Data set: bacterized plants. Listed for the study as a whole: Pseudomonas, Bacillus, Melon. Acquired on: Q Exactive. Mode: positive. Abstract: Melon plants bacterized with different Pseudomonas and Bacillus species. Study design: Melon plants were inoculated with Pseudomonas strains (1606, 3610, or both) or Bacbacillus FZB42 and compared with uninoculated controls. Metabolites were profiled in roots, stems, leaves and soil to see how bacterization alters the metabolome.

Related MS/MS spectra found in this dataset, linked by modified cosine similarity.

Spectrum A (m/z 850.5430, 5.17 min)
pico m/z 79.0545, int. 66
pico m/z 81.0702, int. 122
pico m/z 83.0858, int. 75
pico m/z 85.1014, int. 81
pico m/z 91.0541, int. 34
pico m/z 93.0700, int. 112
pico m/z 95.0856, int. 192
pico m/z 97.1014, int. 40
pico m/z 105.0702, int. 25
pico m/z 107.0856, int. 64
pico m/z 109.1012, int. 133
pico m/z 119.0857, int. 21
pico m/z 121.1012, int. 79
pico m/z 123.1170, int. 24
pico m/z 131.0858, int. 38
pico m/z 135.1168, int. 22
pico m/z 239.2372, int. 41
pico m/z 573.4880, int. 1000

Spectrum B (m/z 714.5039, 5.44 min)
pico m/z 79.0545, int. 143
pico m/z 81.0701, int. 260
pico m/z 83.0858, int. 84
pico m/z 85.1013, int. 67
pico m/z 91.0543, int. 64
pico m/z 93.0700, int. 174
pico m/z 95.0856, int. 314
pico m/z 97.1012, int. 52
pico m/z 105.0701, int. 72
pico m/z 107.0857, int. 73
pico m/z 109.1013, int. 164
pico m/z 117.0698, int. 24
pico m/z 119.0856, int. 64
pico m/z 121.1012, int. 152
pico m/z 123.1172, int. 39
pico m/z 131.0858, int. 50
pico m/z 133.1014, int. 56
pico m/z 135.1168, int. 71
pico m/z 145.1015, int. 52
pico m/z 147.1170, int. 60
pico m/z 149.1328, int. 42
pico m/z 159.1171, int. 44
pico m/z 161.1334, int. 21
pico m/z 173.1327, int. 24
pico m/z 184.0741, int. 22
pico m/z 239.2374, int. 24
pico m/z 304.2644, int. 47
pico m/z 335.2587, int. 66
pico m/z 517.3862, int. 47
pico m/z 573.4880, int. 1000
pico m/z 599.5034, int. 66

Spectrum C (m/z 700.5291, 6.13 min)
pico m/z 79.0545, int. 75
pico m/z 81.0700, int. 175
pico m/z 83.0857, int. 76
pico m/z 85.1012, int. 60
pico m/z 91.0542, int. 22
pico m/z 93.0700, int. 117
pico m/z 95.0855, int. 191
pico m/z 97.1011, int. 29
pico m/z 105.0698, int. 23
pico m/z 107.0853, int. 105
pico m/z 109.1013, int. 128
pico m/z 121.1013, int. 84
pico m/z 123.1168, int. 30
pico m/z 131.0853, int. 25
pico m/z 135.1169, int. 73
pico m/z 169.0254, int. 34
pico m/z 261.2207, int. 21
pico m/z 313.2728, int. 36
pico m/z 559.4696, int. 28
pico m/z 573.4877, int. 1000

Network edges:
A = C +C4H6O6 (150.0139)
A = B +C4H8O5 (136.0391)

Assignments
A: Lipid: PI 34:3 (C43H77O13P, [M+NH4]+). Sum composition; the individual chains are not resolved.
C: The ion is C39H75NO7P+.
B: Fragments: 573.4880 C37H65O4+, 121.1012 C9H13+, 109.1013 C8H13+, 95.0856 C7H11+, 93.0700 C7H9+, 81.0701 C6H9+. The ion is C39H73NO8P+.
